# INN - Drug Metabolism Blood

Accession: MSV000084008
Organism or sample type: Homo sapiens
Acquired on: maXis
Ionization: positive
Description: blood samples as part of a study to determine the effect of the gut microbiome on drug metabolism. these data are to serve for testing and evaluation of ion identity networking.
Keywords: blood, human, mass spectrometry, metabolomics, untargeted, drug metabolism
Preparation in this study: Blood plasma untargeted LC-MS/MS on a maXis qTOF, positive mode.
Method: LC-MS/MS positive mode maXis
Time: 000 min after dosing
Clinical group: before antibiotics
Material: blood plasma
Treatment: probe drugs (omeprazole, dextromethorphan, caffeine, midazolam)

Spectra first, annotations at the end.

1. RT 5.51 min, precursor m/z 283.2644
mz:81.071 ab:36 C6H9+
mz:85.100 ab:33 C6H13+ (loss of C12H22O2)
mz:111.116 ab:44 C8H15+ (loss of C10H20O2)
mz:125.097 ab:46 C8H13O+ (loss of C10H22O)
mz:125.133 ab:25 C9H17+ (loss of C9H18O2)
mz:129.091 ab:32 C7H13O2+ (loss of C11H22)
mz:135.118 ab:42 C10H15+ (loss of C8H20O2)
mz:139.111 ab:27 C9H15O+ (loss of C9H20O)
mz:149.136 ab:36
mz:153.129 ab:65 C10H17O+ (loss of C8H18O)
mz:185.159 ab:31
mz:199.167 ab:36
mz:247.245 ab:99 C18H31+ (loss of 2 H2O)
mz:265.254 ab:100 C18H33O+ (loss of H2O)
2. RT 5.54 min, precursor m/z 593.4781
mz:279.233 ab:100 C18H31O2+
mz:280.235 ab:33
mz:389.343 ab:48 C26H45O2+
mz:403.355 ab:36 C27H47O2+ (loss of C9H18O4)
mz:435.349 ab:25 C27H47O4+ (loss of C9H18O2)
mz:555.440 ab:33
mz:557.459 ab:68 C36H61O4+ (loss of 2 H2O)
mz:558.459 ab:51
mz:559.469 ab:31
mz:573.451 ab:32
mz:575.470 ab:84 C36H63O5+ (loss of H2O)
mz:576.472 ab:52
mz:590.448 ab:70
mz:591.457 ab:83
3. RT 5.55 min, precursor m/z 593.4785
mz:277.215 ab:26 C18H29O2+
mz:279.233 ab:85 C18H31O2+
mz:389.341 ab:29 C26H45O2+
mz:401.346 ab:15 C27H45O2+ (loss of C9H20O4)
mz:403.357 ab:19 C27H47O2+ (loss of C9H18O4)
mz:435.350 ab:36 C27H47O4+ (loss of C9H18O2)
mz:461.359 ab:15 C29H49O4+ (loss of C7H16O2)
mz:557.455 ab:86 C36H61O4+ (loss of 2 H2O)
mz:558.458 ab:31
mz:575.468 ab:100 C36H63O5+ (loss of H2O)
mz:576.471 ab:31
mz:577.478 ab:17
mz:590.448 ab:19
mz:591.457 ab:34
4. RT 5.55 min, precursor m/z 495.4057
mz:195.138 ab:13 C12H19O2+
mz:307.265 ab:13 C20H35O2+ (loss of C10H20O3)
mz:317.249 ab:25
mz:335.265 ab:15
mz:393.377 ab:14 C26H49O2+ (loss of C4H6O3)
mz:417.374 ab:16 C28H49O2+ (loss of C2H6O3)
mz:431.388 ab:16 C29H51O2+ (loss of CH2O2 + H2O)
mz:441.373 ab:47 C30H49O2+ (loss of 3 H2O)
mz:442.378 ab:18
mz:459.387 ab:59 C30H51O3+ (loss of 2 H2O)
mz:477.396 ab:100 C30H53O4+ (loss of H2O)
mz:478.392 ab:24
mz:492.376 ab:36
mz:493.382 ab:22
5. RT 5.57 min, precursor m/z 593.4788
mz:277.218 ab:34 C18H29O2+
mz:279.235 ab:89 C18H31O2+
mz:291.237 ab:20
mz:389.341 ab:36 C26H45O2+
mz:403.357 ab:23 C27H47O2+ (loss of C9H18O4)
mz:435.349 ab:46 C27H47O4+ (loss of C9H18O2)
mz:539.445 ab:20 C36H59O3+ (loss of 3 H2O)
mz:557.459 ab:83 C36H61O4+ (loss of 2 H2O)
mz:558.461 ab:38
mz:573.452 ab:25
mz:575.470 ab:100 C36H63O5+ (loss of H2O)
mz:576.471 ab:56
mz:590.447 ab:24
mz:591.459 ab:51
6. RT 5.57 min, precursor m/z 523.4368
mz:101.060 ab:32 C5H9O2+
mz:111.044 ab:28 C6H7O2+
mz:129.055 ab:65 C6H9O3+
mz:147.065 ab:22 C6H11O4+
mz:378.381 ab:23
mz:469.403 ab:31 C32H53O2+ (loss of 3 H2O)
mz:485.401 ab:28
mz:487.413 ab:25 C32H55O3+ (loss of 2 H2O)
mz:503.409 ab:54
mz:505.423 ab:51 C32H57O4+ (loss of H2O)
mz:506.432 ab:23
mz:520.407 ab:25
mz:521.424 ab:25
mz:523.436 ab:100 precursor
7. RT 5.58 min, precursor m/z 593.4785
mz:203.128 ab:23 C10H19O4+
mz:277.219 ab:24 C18H29O2+
mz:279.234 ab:65 C18H31O2+
mz:389.342 ab:21 C26H45O2+
mz:403.358 ab:25 C27H47O2+ (loss of C9H18O4)
mz:435.350 ab:41 C27H47O4+ (loss of C9H18O2)
mz:557.458 ab:93 C36H61O4+ (loss of 2 H2O)
mz:558.460 ab:26
mz:575.469 ab:100 C36H63O5+ (loss of H2O)
mz:576.470 ab:31
mz:577.478 ab:26
mz:590.446 ab:38
mz:591.462 ab:43
mz:593.472 ab:22 precursor
8. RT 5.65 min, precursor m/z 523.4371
mz:95.086 ab:10 C7H11+
mz:115.038 ab:17 C5H7O3+
mz:223.171 ab:13 C14H23O2+
mz:391.389 ab:14 C27H51O+ (loss of C5H8O4)
mz:467.392 ab:23
mz:469.406 ab:14 C32H53O2+ (loss of 3 H2O)
mz:485.399 ab:15
mz:487.421 ab:24
mz:503.412 ab:100
mz:504.417 ab:32
mz:505.428 ab:74 C32H57O4+ (loss of H2O)
mz:506.432 ab:21
mz:521.420 ab:19
mz:523.437 ab:30 precursor
9. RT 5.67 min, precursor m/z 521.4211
mz:97.104 ab:20
mz:223.174 ab:15
mz:279.233 ab:23 C18H31O2+
mz:391.355 ab:33 C26H47O2+ (loss of C6H10O3)
mz:405.377 ab:21 C27H49O2+ (loss of C5H8O3)
mz:467.389 ab:29 C32H51O2+ (loss of 3 H2O)
mz:485.404 ab:22 C32H53O3+ (loss of 2 H2O)
mz:501.398 ab:27
mz:503.411 ab:100 C32H55O4+ (loss of H2O)
mz:504.411 ab:37
mz:505.422 ab:56
mz:518.397 ab:16
mz:519.401 ab:39
mz:521.422 ab:20 precursor
10. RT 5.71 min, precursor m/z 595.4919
mz:139.113 ab:26 C9H15O+
mz:279.234 ab:100 C18H31O2+
mz:297.246 ab:24
mz:391.359 ab:31 C26H47O2+
mz:403.360 ab:70 C27H47O2+ (loss of C9H20O4)
mz:435.346 ab:31 C27H47O4+ (loss of C9H20O2)
mz:557.458 ab:62
mz:559.474 ab:66 C36H63O4+ (loss of 2 H2O)
mz:560.474 ab:31
mz:575.468 ab:90
mz:576.471 ab:40
mz:577.479 ab:77 C36H65O5+ (loss of H2O)
mz:592.464 ab:34
mz:593.471 ab:27
11. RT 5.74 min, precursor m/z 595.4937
mz:279.235 ab:100 C18H31O2+
mz:280.237 ab:41
mz:391.360 ab:63 C26H47O2+
mz:403.357 ab:50 C27H47O2+ (loss of C9H20O4)
mz:435.351 ab:44 C27H47O4+ (loss of C9H20O2)
mz:557.457 ab:48
mz:559.473 ab:95 C36H63O4+ (loss of 2 H2O)
mz:560.474 ab:40
mz:575.467 ab:76
mz:576.467 ab:36
mz:577.483 ab:100 C36H65O5+ (loss of H2O)
mz:578.485 ab:43
mz:592.465 ab:56
mz:593.477 ab:88
12. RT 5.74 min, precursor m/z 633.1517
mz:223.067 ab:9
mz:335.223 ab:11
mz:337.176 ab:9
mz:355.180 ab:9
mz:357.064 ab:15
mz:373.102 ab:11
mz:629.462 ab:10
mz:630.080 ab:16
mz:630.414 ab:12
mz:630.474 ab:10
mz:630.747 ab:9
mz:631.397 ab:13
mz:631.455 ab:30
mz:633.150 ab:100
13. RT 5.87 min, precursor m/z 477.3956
mz:123.115 ab:9 C9H15+
mz:165.130 ab:7
mz:189.165 ab:11 C14H21+
mz:207.174 ab:10 C14H23O+
mz:235.208 ab:9 C16H27O+
mz:329.288 ab:6 C23H37O+ (loss of C7H16O3)
mz:417.378 ab:7 C28H49O2+ (loss of C2H4O2)
mz:431.387 ab:11 C29H51O2+ (loss of CH2O2)
mz:441.371 ab:22 C30H49O2+ (loss of 2 H2O)
mz:442.380 ab:9
mz:459.385 ab:25 C30H51O3+ (loss of H2O)
mz:460.385 ab:8
mz:475.380 ab:13
mz:477.397 ab:100 precursor
14. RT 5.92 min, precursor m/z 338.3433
mz:83.086 ab:5 C6H11+
mz:97.102 ab:7 C7H13+
mz:111.117 ab:5 C8H15+
mz:114.092 ab:3 C6H12NO+
mz:121.103 ab:4 C9H13+
mz:128.108 ab:4 C7H14NO+
mz:135.116 ab:4 C10H15+
mz:149.134 ab:3 C11H17+ (loss of C11H27NO)
mz:163.150 ab:4
mz:303.307 ab:12 C22H39+ (loss of H2O + NH3)
mz:304.309 ab:4
mz:321.317 ab:22 C22H41O+ (loss of NH3)
mz:322.320 ab:4
mz:338.344 ab:100 precursor
15. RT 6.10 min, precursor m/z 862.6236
mz:252.276 ab:5
mz:264.270 ab:100 C18H34N+
mz:265.274 ab:19
mz:282.278 ab:27 C18H36NO+
mz:502.496 ab:10 C34H64NO+
mz:503.507 ab:7
mz:520.514 ab:85 C34H66NO2+
mz:521.510 ab:32
mz:522.517 ab:11
mz:538.516 ab:26 C34H68NO3+
mz:844.615 ab:51 C46H86NO12+ (loss of H2O)
mz:845.615 ab:19
mz:846.616 ab:7
mz:862.622 ab:15 precursor
16. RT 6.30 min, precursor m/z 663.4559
mz:327.076 ab:11 C18H16O4P+
mz:383.140 ab:18 C22H24O4P+
mz:439.203 ab:15 C26H32O4P+
mz:495.266 ab:51 C30H40O4P+ (loss of C12H24)
mz:496.272 ab:27
mz:551.330 ab:37 C34H48O4P+ (loss of C8H16)
mz:552.338 ab:19
mz:607.390 ab:84 C38H56O4P+ (loss of C4H8)
mz:608.398 ab:23
mz:625.427 ab:23
mz:625.476 ab:12
mz:626.420 ab:9
mz:627.495 ab:10
mz:663.457 ab:100 precursor
17. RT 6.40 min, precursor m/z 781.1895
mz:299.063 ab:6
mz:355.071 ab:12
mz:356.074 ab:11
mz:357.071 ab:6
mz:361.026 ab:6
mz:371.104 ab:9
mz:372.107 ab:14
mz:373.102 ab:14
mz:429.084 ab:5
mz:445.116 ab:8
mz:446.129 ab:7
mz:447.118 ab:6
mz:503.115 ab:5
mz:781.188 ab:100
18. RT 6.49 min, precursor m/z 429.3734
mz:125.063 ab:5
mz:135.079 ab:5 C9H11O+
mz:149.094 ab:14
mz:163.112 ab:12 C11H15O+
mz:165.091 ab:65 C10H13O2+
mz:177.092 ab:9 C11H13O2+
mz:205.121 ab:7 C13H17O2+
mz:217.028 ab:6
mz:219.135 ab:5
mz:220.847 ab:5
mz:317.251 ab:7 C21H33O2+ (loss of C8H16)
mz:323.910 ab:5
mz:427.230 ab:5
mz:429.377 ab:100 precursor
19. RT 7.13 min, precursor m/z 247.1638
mz:80.948 ab:12
mz:82.949 ab:6
mz:90.976 ab:4
mz:124.088 ab:100 C6H10N3+ (loss of C6H9N3)
mz:125.093 ab:7
mz:165.115 ab:11 C8H13N4+ (loss of C4H6N2)
mz:175.977 ab:4
mz:189.115 ab:8 C10H13N4+ (loss of C2H6N2)
mz:190.103 ab:3
mz:206.142 ab:10 C10H16N5+ (loss of C2H3N)
mz:222.867 ab:2
mz:223.875 ab:3
mz:232.877 ab:4
mz:240.879 ab:3

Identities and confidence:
1 (283.2644): Ion formula C18H35O2+; adduct and structure open.
2 (593.4781): Ion formula C36H65O6+; adduct and structure open.
3 (593.4785): Ion formula C36H65O6+; adduct and structure open.
4 (495.4057): Tentative composition C30H55O5+.
5 (593.4788): Ion formula C36H65O6+; adduct and structure open.
6 (523.4368): Tentative composition C32H59O5+.
7 (593.4785): Tentative composition C36H65O6+.
8 (523.4371): Ion C32H59O5+; neutral C32H58O5, RDBE 4; structure open.
9 (521.4211): Best formula C32H56O5 as [M+H]+; not identified further.
10 (595.4919): Tentative composition C36H67O6+.
11 (595.4937): Tentative composition C36H67O6+.
12 (633.1517): No annotation.
13 (477.3956): Ion formula C30H53O4+; adduct and structure open.
14 (338.3433): C22H44NO+; most likely C22H43NO as [M+H]+. No structure assigned.
15 (862.6236): C46H87NO13, [M+H]+: Hex2Cer 18:1;O2/16:0 or an isomer (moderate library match). Double-bond positions are not determined. (dihexosylceramide)
16 (663.4559): [M+H]+ of C42H63O4P. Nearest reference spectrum Tris(2,4-di-tert-butylphenyl)phosphate, O(c1ccc(C(C)(C)C)cc1C(C)(C)C)P(=O)(Oc1ccc(C(C)(C)C)cc1C(C)(C)C)Oc1ccc(C(C)(C)C)cc1C(C)(C)C; the fit is partial, so an isomer is as likely. (Organic phosphoric acids and derivatives)
17 (781.1895): No annotation.
18 (429.3734): Ion formula C29H49O2+; adduct and structure open.
19 (247.1638): Ion formula C12H19N6+; adduct and structure open.
